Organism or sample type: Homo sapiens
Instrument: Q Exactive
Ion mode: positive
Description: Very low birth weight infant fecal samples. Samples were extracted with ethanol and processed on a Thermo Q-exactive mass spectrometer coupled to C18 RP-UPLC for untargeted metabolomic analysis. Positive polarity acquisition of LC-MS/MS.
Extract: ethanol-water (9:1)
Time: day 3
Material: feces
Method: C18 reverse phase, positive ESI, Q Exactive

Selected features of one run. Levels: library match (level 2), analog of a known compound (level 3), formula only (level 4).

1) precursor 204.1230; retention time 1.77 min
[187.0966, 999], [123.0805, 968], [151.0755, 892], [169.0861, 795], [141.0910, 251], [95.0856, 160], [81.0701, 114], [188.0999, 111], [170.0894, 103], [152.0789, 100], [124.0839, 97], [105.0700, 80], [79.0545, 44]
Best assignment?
Composition C9H18NO4+; not identified further. (p = 1.00).
Peak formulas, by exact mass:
  187.0966 C9H15O4+ loss of NH3
  169.0861 C9H13O3+ loss of H2O + NH3
  151.0755 C9H11O2+ loss of 2 H2O + NH3
  141.0910 C8H13O2+ loss of CH5NO2
  123.0805 C8H11O+ loss of CH7NO3
  105.0700 C8H9+ loss of CH9NO4
  95.0856 C7H11+ loss of C2H7NO4
  81.0701 C6H9+ loss of C3H9NO4
  79.0545 C6H7+ loss of C3H11NO4

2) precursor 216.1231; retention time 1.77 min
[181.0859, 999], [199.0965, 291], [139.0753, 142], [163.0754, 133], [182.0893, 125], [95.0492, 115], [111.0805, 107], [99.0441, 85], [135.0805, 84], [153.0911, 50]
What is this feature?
Likely formula C10H14O4 ([M+NH4]+, ion C10H18NO4+). (p = 0.98).
Ranked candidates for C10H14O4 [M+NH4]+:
  0.15 1-(2-methyl-5-oxooxolan-2-yl)pentane-1,4-dione, CC(=O)CCC(=O)C1(C)CCC(=O)O1
  0.03 5-methyl-5-[(5-oxooxolan-2-yl)methyl]oxolan-2-one, CC1(CC2CCC(=O)O2)CCC(=O)O1
  0.82 not listed
Peak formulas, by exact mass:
  199.0965 C10H15O4+ loss of NH3
  181.0859 C10H13O3+ loss of H2O + NH3
  163.0754 C10H11O2+ loss of 2 H2O + NH3
  153.0911 C9H13O2+ loss of CH5NO2
  139.0753 C8H11O2+ loss of C2H7NO2
  135.0805 C9H11O+ loss of CH7NO3
  111.0805 C7H11O+ loss of C3H7NO3
  99.0441 C5H7O2+ loss of C5H11NO2
  95.0492 C6H7O+ loss of C4H11NO3

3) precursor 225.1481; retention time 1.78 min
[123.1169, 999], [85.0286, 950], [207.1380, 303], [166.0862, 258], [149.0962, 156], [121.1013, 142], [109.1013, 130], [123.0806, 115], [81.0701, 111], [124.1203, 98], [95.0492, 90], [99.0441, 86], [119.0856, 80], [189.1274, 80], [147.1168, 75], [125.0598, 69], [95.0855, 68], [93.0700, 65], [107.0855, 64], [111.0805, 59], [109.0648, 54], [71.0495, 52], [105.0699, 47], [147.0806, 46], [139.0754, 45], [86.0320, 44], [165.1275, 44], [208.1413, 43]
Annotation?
Composition C13H21O3+; not identified further. (p = 1.00).
Peak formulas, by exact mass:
  207.1380 C13H19O2+ loss of H2O
  189.1274 C13H17O+ loss of 2 H2O
  165.1275 C11H17O+ loss of C2H4O2
  149.0962 C10H13O+ loss of C3H8O2
  147.1168 C11H15+ loss of C2H6O3
  147.0806 C10H11O+ loss of C3H10O2
  139.0754 C8H11O2+ loss of C5H10O
  125.0598 C7H9O2+ loss of C6H12O
  123.1169 C9H15+ loss of C4H6O3
  123.0806 C8H11O+ loss of C5H10O2
  121.1013 C9H13+ loss of C4H8O3
  119.0856 C9H11+ loss of C4H10O3
  111.0805 C7H11O+ loss of C6H10O2
  109.1013 C8H13+ loss of C5H8O3
  109.0648 C7H9O+ loss of C6H12O2
  107.0855 C8H11+ loss of C5H10O3
  105.0699 C8H9+ loss of C5H12O3
  99.0441 C5H7O2+ loss of C8H14O
  95.0855 C7H11+ loss of C6H10O3
  95.0492 C6H7O+ loss of C7H14O2
  93.0700 C7H9+ loss of C6H12O3
  85.0286 C4H5O2+ loss of C9H16O
  81.0701 C6H9+ loss of C7H12O3
  71.0495 C4H7O+ loss of C9H14O2

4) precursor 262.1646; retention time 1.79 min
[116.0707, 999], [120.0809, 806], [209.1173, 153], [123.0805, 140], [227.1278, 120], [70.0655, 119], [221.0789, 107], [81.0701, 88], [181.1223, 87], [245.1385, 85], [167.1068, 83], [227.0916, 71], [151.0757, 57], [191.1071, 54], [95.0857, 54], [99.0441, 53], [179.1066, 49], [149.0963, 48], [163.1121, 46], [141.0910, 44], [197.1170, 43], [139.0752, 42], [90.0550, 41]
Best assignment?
Composition C12H24NO5+; not identified further. (p = 0.97).
Peak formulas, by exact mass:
  245.1385 C12H21O5+ loss of NH3
  227.1278 C12H19O4+ loss of H2O + NH3
  209.1173 C12H17O3+ loss of 2 H2O + NH3
  197.1170 C11H17O3+ loss of CH7NO2
  191.1071 C12H15O2+ loss of H9NO3
  181.1223 C11H17O2+ loss of CH7NO3
  179.1066 C11H15O2+ loss of CH9NO3
  167.1068 C10H15O2+ loss of C2H9NO3
  163.1121 C11H15O+ loss of CH9NO4
  151.0757 C9H11O2+ loss of C3H13NO3
  149.0963 C10H13O+ loss of C2H11NO4
  141.0910 C8H13O2+ loss of C4H11NO3
  139.0752 C8H11O2+ loss of C4H13NO3
  123.0805 C8H11O+ loss of C4H13NO4
  99.0441 C5H7O2+ loss of C7H17NO3
  95.0857 C7H11+ loss of C5H13NO5
  81.0701 C6H9+ loss of C6H15NO5

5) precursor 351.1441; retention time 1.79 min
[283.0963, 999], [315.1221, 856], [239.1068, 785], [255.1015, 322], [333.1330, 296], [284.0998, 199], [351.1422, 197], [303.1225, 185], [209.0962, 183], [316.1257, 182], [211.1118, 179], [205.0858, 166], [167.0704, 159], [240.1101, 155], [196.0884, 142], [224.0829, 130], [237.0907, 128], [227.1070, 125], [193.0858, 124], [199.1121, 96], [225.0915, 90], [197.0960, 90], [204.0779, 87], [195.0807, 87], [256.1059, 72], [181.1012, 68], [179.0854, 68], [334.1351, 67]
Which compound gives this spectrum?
Formula only (level 4): ion C18H23O7+; adduct uncertain.
Peak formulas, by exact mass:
  351.1422 precursor
  333.1330 C18H21O6+ loss of H2O
  315.1221 C18H19O5+ loss of 2 H2O
  303.1225 C17H19O5+ loss of CH4O2
  283.0963 C17H15O4+ loss of CH8O3
  255.1015 C16H15O3+ loss of C2H8O4
  239.1068 C16H15O2+ loss of C2H8O5
  237.0907 C16H13O2+ loss of C2H10O5
  227.1070 C15H15O2+ loss of C3H8O5
  225.0915 C15H13O2+ loss of C3H10O5
  224.0829 C15H12O2+•
  211.1118 C15H15O+ loss of C3H8O6
  209.0962 C15H13O+ loss of C3H10O6
  205.0858 C12H13O3+ loss of C6H10O4
  199.1121 C14H15O+ loss of C4H8O6
  197.0960 C14H13O+ loss of C4H10O6
  196.0884 C14H12O+•
  193.0858 C11H13O3+ loss of C7H10O4
  181.1012 C14H13+ loss of C4H10O7
  179.0854 C14H11+ loss of C4H12O7
  167.0704 C9H11O3+ loss of C9H12O4

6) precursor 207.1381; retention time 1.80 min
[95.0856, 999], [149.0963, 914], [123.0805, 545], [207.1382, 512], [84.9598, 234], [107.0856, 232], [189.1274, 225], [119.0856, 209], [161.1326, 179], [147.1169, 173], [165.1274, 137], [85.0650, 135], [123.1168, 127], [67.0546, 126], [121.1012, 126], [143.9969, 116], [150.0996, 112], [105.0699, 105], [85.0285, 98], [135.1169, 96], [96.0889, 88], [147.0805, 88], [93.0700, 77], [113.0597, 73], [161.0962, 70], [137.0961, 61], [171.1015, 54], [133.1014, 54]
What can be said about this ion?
Composition C13H19O2+; not identified further. (p = 1.00).
Peak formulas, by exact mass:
  207.1382 precursor
  189.1274 C13H17O+ loss of H2O
  165.1274 C11H17O+ loss of C2H2O
  161.1326 C12H17+ loss of CH2O2
  161.0962 C11H13O+ loss of C2H6O
  149.0963 C10H13O+ loss of C3H6O
  147.1169 C11H15+ loss of C2H4O2
  147.0805 C10H11O+ loss of C3H8O
  137.0961 C9H13O+ loss of C4H6O
  135.1169 C10H15+ loss of C3H4O2
  133.1014 C10H13+ loss of C3H6O2
  123.1168 C9H15+ loss of C4H4O2
  123.0805 C8H11O+ loss of C5H8O
  121.1012 C9H13+ loss of C4H6O2
  119.0856 C9H11+ loss of C4H8O2
  113.0597 C6H9O2+ loss of C7H10
  107.0856 C8H11+ loss of C5H8O2
  105.0699 C8H9+ loss of C5H10O2
  95.0856 C7H11+ loss of C6H8O2
  93.0700 C7H9+ loss of C6H10O2
  85.0650 C5H9O+ loss of C8H10O
  85.0285 C4H5O2+ loss of C9H14
  67.0546 C5H7+ loss of C8H12O2

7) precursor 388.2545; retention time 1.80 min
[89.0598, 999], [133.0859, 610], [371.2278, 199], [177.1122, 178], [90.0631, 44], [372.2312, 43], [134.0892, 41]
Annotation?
Octaethylene glycol, OCCOCCOCCOCCOCCOCCOCCOCCO; C16H34O9, [M+NH4]+. No standard was run. Likely class: Organooxygen compounds. (p = 0.90).
Ranked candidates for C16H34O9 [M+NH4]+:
  0.90 Octaethylene glycol, OCCOCCOCCOCCOCCOCCOCCOCCO
  0.10 not listed
Peak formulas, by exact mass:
  371.2278 C16H35O9+ loss of NH3
  177.1122 C8H17O4+ (piece *CCOCCOCCOCCO)
  133.0859 C6H13O3+ (piece *CCOCCOCCO)
  89.0598 C4H9O2+ (piece *CCOCCO)

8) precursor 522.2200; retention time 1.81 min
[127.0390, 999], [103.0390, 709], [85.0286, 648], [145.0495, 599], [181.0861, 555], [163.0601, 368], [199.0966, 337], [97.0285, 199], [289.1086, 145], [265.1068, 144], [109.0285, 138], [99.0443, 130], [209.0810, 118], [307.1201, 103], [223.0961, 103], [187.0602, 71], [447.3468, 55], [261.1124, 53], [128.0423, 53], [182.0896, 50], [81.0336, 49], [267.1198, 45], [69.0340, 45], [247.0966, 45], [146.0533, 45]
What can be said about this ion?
Likely formula C22H32O13 ([M+NH4]+, ion C22H36NO13+). (p = 0.99).
Peak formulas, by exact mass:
  265.1068 C14H17O5+
  261.1124 C15H17O4+
  247.0966 C14H15O4+
  223.0961 C12H15O4+
  209.0810 C11H13O4+
  199.0966 C10H15O4+
  187.0602 C8H11O5+
  181.0861 C10H13O3+
  163.0601 C6H11O5+
  145.0495 C6H9O4+
  127.0390 C6H7O3+
  109.0285 C6H5O2+
  103.0390 C4H7O3+
  99.0443 C5H7O2+
  97.0285 C5H5O2+
  85.0286 C4H5O2+
  81.0336 C5H5O+
  69.0340 C4H5O+

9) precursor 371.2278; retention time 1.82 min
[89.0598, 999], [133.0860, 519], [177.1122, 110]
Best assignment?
Octaethylene glycol, OCCOCCOCCOCCOCCOCCOCCOCCO; C16H34O9, [M+H]+. No standard was run. Likely class: Organooxygen compounds. (p = 0.92).
Ranked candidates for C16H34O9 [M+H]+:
  0.92 Octaethylene glycol, OCCOCCOCCOCCOCCOCCOCCOCCO
  0.08 not listed
Peak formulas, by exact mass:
  177.1122 C8H17O4+ (piece *CCOCCOCCOCCO)
  133.0860 C6H13O3+ (piece *CCOCCOCCO)
  89.0598 C4H9O2+ (piece *CCOCCO)

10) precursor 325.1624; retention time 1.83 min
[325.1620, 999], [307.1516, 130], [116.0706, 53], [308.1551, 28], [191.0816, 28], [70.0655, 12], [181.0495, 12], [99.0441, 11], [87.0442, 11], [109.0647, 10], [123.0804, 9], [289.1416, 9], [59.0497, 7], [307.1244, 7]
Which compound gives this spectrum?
Likely formula C15H26O6 ([M+Na]+, ion C15H26NaO6+). (p = 0.94).
Peak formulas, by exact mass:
  325.1620 precursor
  307.1516 C15H24NaO5+ loss of H2O
  123.0804 C8H11O+
  109.0647 C7H9O+
  99.0441 C5H7O2+
  87.0442 C4H7O2+
  59.0497 C3H7O+

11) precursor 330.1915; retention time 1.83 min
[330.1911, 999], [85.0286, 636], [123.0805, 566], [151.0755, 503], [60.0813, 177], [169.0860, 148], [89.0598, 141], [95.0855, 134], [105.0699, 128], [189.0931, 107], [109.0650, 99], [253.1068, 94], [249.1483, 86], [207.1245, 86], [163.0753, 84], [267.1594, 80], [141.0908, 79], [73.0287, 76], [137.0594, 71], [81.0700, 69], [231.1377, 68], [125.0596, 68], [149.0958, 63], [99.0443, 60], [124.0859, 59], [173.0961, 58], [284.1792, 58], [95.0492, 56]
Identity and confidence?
Fragments are those of a acylcarnitine. Mass fits CAR 9:2;O2, C16H27NO6, as [M+H]+.
Peak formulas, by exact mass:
  330.1911 precursor
  267.1594 C15H23O4+ loss of CH5NO2
  253.1068 C13H17O5+ loss of C3H11NO
  249.1483 C15H21O3+ loss of CH7NO3
  231.1377 C15H19O2+ loss of CH9NO4
  207.1245 C12H17NO2+•
  173.0961 C12H13O+ loss of C4H15NO5
  169.0860 C9H13O3+ loss of C7H15NO3
  163.0753 C10H11O2+ loss of C6H17NO4
  151.0755 C9H11O2+ loss of C7H17NO4
  149.0958 C10H13O+ loss of C6H15NO5
  141.0908 C8H13O2+ loss of C8H15NO4
  137.0594 C8H9O2+ loss of C8H19NO4
  125.0596 C7H9O2+
  123.0805 C8H11O+
  109.0650 C7H9O+
  105.0699 C8H9+
  99.0443 C5H7O2+
  95.0855 C7H11+
  95.0492 C6H7O+
  89.0598 C4H9O2+
  85.0286 C4H5O2+
  81.0700 C6H9+
  73.0287 C3H5O2+
  60.0813 C3H10N+

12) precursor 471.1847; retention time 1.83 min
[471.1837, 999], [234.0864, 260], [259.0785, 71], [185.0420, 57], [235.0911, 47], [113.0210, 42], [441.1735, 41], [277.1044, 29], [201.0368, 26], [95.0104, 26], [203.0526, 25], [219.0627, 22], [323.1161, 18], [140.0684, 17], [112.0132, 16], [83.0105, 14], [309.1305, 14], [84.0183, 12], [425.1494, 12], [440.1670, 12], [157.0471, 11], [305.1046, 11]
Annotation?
Likely formula C20H32O11 ([M+Na]+, ion C20H32NaO11+). Likely class: Benzene and substituted derivatives. (p = 0.99).
Ranked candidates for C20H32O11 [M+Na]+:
  0.19 COc1cc(CCCO)cc(OC)c1OC(CO)COC1OC(CO)C(O)C(O)C1O (in silico)
  0.13 COc1cc(OC(CO)COC2OC(CO)C(O)C(O)C2O)c(OC)cc1CCCO
  0.68 not listed
Peak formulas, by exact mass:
  471.1837 precursor
  441.1735 C19H30NaO10+ loss of CH2O
  309.1305 C14H22NaO6+ loss of C6H10O5
  277.1044 C13H18NaO5+ loss of C7H14O6
  259.0785 C9H16NaO7+
  234.0864 C11H15NaO4+•
  219.0627 C10H12NaO4+
  203.0526 C6H12NaO6+
  201.0368 C6H10NaO6+
  185.0420 C6H10NaO5+
  157.0471 C5H10NaO4+
  113.0210 C3H6NaO3+
  95.0104 C3H4NaO2+
  83.0105 C2H4NaO2+

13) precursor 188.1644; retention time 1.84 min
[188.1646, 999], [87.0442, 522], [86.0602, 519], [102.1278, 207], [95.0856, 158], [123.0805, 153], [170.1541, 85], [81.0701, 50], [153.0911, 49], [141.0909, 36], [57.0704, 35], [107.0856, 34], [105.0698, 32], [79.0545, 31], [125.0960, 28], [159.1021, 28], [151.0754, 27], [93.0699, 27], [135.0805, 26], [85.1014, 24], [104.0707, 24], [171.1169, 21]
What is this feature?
Likely formula C10H21NO2 ([M+H]+, ion C10H22NO2+). Likely class: Carboxylic acids and derivatives. (p = 0.93).
Ranked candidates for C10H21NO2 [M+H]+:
  0.45 4-(hexylamino)butanoic acid, CCCCCCNCCCC(=O)O
  0.55 not listed
Peak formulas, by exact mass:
  188.1646 precursor
  170.1541 C10H20NO+ loss of H2O
  125.0960 C8H13O+ loss of C2H9NO
  107.0856 C8H11+ loss of C2H11NO2
  104.0707 C4H10NO2+ loss of C6H12
  102.1278 C6H16N+ loss of C4H6O2
  95.0856 C7H11+ loss of C3H11NO2
  93.0699 C7H9+ loss of C3H13NO2
  87.0442 C4H7O2+ loss of C6H15N
  86.0602 C4H8NO+ loss of C6H14O
  85.1014 C6H13+ loss of C4H9NO2
  81.0701 C6H9+ loss of C4H13NO2
  79.0545 C6H7+ loss of C4H15NO2
  57.0704 C4H9+ loss of C6H13NO2

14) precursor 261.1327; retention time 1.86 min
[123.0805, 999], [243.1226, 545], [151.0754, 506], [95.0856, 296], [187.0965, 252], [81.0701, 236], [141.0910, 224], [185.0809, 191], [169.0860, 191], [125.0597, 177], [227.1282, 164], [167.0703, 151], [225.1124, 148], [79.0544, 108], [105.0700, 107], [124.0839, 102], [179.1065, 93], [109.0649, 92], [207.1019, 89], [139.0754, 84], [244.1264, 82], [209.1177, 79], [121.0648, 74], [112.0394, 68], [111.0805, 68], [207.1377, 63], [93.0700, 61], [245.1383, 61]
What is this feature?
Likely formula C12H20O6 ([M+H]+, ion C12H21O6+). (p = 0.81).
Peak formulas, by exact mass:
  243.1226 C12H19O5+ loss of H2O
  225.1124 C12H17O4+ loss of 2 H2O
  207.1019 C12H15O3+ loss of 3 H2O
  187.0965 C9H15O4+ loss of C3H6O2
  185.0809 C9H13O4+ loss of C3H8O2
  179.1065 C11H15O2+ loss of CH6O4
  169.0860 C9H13O3+ loss of C3H8O3
  167.0703 C9H11O3+ loss of C3H10O3
  151.0754 C9H11O2+ loss of C3H10O4
  141.0910 C8H13O2+ loss of C4H8O4
  139.0754 C8H11O2+ loss of C4H10O4
  125.0597 C7H9O2+ loss of C5H12O4
  123.0805 C8H11O+ loss of C4H10O5
  121.0648 C8H9O+ loss of C4H12O5
  111.0805 C7H11O+ loss of C5H10O5
  109.0649 C7H9O+ loss of C5H12O5
  105.0700 C8H9+ loss of C4H12O6
  95.0856 C7H11+ loss of C5H10O6
  93.0700 C7H9+ loss of C5H12O6
  81.0701 C6H9+ loss of C6H12O6
  79.0544 C6H7+ loss of C6H14O6

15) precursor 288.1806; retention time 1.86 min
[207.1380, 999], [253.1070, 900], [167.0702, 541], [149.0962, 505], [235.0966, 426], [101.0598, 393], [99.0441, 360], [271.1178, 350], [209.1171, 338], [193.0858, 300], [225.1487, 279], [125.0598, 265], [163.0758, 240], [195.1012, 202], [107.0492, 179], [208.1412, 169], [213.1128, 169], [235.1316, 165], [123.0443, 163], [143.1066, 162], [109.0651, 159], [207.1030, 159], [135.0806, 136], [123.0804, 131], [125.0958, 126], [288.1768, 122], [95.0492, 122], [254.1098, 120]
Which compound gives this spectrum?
Likely formula C14H22O5 ([M+NH4]+, ion C14H26NO5+). (p = 0.94).
Peak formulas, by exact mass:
  235.1316 C14H19O3+ loss of 2 H2O + NH3
  225.1487 C13H21O3+ loss of CH5NO2
  213.1128 C11H17O4+ loss of C3H9NO
  209.1171 C12H17O3+ loss of C2H9NO2
  207.1380 C13H19O2+ loss of CH7NO3
  195.1012 C11H15O3+ loss of C3H11NO2
  193.0858 C11H13O3+ loss of C3H13NO2
  149.0962 C10H13O+ loss of C4H13NO4
  143.1066 C8H15O2+ loss of C6H11NO3
  135.0806 C9H11O+ loss of C5H15NO4
  125.0958 C8H13O+ loss of C6H13NO4
  125.0598 C7H9O2+ loss of C7H17NO3
  123.0804 C8H11O+ loss of C6H15NO4
  123.0443 C7H7O2+ loss of C7H19NO3
  109.0651 C7H9O+ loss of C7H17NO4
  107.0492 C7H7O+ loss of C7H19NO4
  101.0598 C5H9O2+ loss of C9H17NO3
  99.0441 C5H7O2+ loss of C9H19NO3
  95.0492 C6H7O+ loss of C8H19NO4

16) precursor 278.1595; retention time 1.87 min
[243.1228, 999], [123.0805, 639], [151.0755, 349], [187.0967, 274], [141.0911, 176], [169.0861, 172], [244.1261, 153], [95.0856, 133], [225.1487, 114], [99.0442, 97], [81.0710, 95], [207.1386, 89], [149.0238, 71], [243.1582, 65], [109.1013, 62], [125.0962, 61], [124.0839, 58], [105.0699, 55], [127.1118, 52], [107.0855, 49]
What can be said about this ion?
Likely formula C12H20O6 ([M+NH4]+, ion C12H24NO6+). (p = 0.96).
Peak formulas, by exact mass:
  243.1228 C12H19O5+ loss of H2O + NH3
  187.0967 C9H15O4+ loss of C3H9NO2
  169.0861 C9H13O3+ loss of C3H11NO3
  151.0755 C9H11O2+ loss of C3H13NO4
  149.0238 C8H5O3+ loss of C4H19NO3
  141.0911 C8H13O2+ loss of C4H11NO4
  127.1118 C8H15O+ loss of C4H9NO5
  125.0962 C8H13O+ loss of C4H11NO5
  123.0805 C8H11O+ loss of C4H13NO5
  109.1013 C8H13+ loss of C4H11NO6
  107.0855 C8H11+ loss of C4H13NO6
  105.0699 C8H9+ loss of C4H15NO6
  99.0442 C5H7O2+ loss of C7H17NO4
  95.0856 C7H11+ loss of C5H13NO6

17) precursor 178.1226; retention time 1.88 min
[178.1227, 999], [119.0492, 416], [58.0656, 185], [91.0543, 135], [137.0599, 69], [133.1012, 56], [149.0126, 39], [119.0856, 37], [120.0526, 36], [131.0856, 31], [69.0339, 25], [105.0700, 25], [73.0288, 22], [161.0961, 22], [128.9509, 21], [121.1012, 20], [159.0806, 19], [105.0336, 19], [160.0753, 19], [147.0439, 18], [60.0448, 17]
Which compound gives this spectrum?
Composition C11H16NO+; not identified further. (p = 1.00).
Ranked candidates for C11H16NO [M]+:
  0.16 (2-formylphenyl)methyl-trimethylazanium, C[N+](C)(C)Cc1ccccc1C=O
  0.09 trimethyl(phenacyl)azanium, C[N+](C)(C)CC(=O)c1ccccc1
  0.06 (3-formylphenyl)methyl-trimethylazanium, C[N+](C)(C)Cc1cccc(C=O)c1
  0.69 not listed
Peak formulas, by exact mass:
  178.1227 precursor
  161.0961 C11H13O+ loss of NH3
  133.1012 C10H13+ loss of CH3NO
  131.0856 C10H11+ loss of CH5NO
  121.1012 C9H13+ loss of C2H3NO
  119.0856 C9H11+ loss of C2H5NO
  119.0492 C8H7O+ loss of C3H9N
  105.0700 C8H9+ loss of C3H7NO
  105.0336 C7H5O+ loss of C4H11N
  91.0543 C7H7+ loss of C4H9NO
  69.0339 C4H5O+ loss of C7H11N
  60.0448 C2H6NO+ loss of C9H10
  58.0656 C3H8N+ loss of C8H8O

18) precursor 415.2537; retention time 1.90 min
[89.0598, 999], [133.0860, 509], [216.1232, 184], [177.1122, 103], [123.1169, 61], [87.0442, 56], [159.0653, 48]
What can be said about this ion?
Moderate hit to Nonaethylene glycol, OCCOCCOCCOCCOCCOCCOCCOCCOCCO; C18H38O10 as [M+H]+. The formula is firmer than the structure. (Organic oxygen compounds > Organooxygen compounds).
Peak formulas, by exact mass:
  177.1122 C8H17O4+
  133.0860 C6H13O3+
  89.0598 C4H9O2+
  87.0442 C4H7O2+

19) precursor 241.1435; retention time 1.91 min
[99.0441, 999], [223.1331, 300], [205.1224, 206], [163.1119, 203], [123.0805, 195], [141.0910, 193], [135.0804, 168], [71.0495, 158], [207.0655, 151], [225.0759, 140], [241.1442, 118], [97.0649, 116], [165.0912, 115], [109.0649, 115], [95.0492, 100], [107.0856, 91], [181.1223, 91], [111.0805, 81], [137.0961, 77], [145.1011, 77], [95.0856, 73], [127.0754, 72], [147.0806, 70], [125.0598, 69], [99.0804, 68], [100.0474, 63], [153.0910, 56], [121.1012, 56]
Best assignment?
Composition C13H21O4+; not identified further. (p = 0.99).
Ranked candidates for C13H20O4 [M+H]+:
  0.10 tridecane-2,5,8,11-tetrone, CCC(=O)CCC(=O)CCC(=O)CCC(C)=O
  0.06 tridecane-2,5,8,12-tetrone, CC(=O)CCCC(=O)CCC(=O)CCC(C)=O
  0.06 tridecane-2,5,9,12-tetrone, CC(=O)CCC(=O)CCCC(=O)CCC(C)=O
  0.78 not listed
Peak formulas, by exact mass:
  241.1442 precursor
  223.1331 C13H19O3+ loss of H2O
  205.1224 C13H17O2+ loss of 2 H2O
  181.1223 C11H17O2+ loss of C2H4O2
  165.0912 C10H13O2+ loss of C3H8O2
  163.1119 C11H15O+ loss of C2H6O3
  153.0910 C9H13O2+ loss of C4H8O2
  147.0806 C10H11O+ loss of C3H10O3
  145.1011 C11H13+ loss of C2H8O4
  141.0910 C8H13O2+ loss of C5H8O2
  137.0961 C9H13O+ loss of C4H8O3
  135.0804 C9H11O+ loss of C4H10O3
  127.0754 C7H11O2+ loss of C6H10O2
  125.0598 C7H9O2+ loss of C6H12O2
  123.0805 C8H11O+ loss of C5H10O3
  121.1012 C9H13+ loss of C4H8O4
  111.0805 C7H11O+ loss of C6H10O3
  109.0649 C7H9O+ loss of C6H12O3
  107.0856 C8H11+ loss of C5H10O4
  99.0804 C6H11O+ loss of C7H10O3
  99.0441 C5H7O2+ loss of C8H14O2
  97.0649 C6H9O+ loss of C7H12O3
  95.0856 C7H11+ loss of C6H10O4
  95.0492 C6H7O+ loss of C7H14O3
  71.0495 C4H7O+ loss of C9H14O3

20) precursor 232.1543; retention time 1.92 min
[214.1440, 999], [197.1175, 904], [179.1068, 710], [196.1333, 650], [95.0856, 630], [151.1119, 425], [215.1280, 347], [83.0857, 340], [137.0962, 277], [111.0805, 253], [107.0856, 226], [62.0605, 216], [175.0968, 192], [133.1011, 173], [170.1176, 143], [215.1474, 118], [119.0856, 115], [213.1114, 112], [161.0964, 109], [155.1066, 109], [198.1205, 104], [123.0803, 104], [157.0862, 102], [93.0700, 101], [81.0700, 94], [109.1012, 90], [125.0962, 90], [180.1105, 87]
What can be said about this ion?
Composition C11H22NO4+; not identified further. (p = 0.99).
Peak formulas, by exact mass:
  215.1280 C11H19O4+ loss of NH3
  214.1440 C11H20NO3+ loss of H2O
  197.1175 C11H17O3+ loss of H2O + NH3
  196.1333 C11H18NO2+ loss of 2 H2O
  179.1068 C11H15O2+ loss of 2 H2O + NH3
  175.0968 C8H15O4+ loss of C3H7N
  170.1176 C9H16NO2+ loss of C2H6O2
  161.0964 C11H13O+ loss of H9NO3
  157.0862 C8H13O3+ loss of C3H9NO
  155.1066 C9H15O2+ loss of C2H7NO2
  151.1119 C10H15O+ loss of CH7NO3
  137.0962 C9H13O+ loss of C2H9NO3
  133.1011 C10H13+ loss of CH9NO4
  125.0962 C8H13O+ loss of C3H9NO3
  123.0803 C8H11O+ loss of C3H11NO3
  119.0856 C9H11+ loss of C2H11NO4
  111.0805 C7H11O+ loss of C4H11NO3
  109.1012 C8H13+ loss of C3H9NO4
  107.0856 C8H11+ loss of C3H11NO4
  95.0856 C7H11+ loss of C4H11NO4
  93.0700 C7H9+ loss of C4H13NO4
  83.0857 C6H11+ loss of C5H11NO4
  81.0700 C6H9+ loss of C5H13NO4
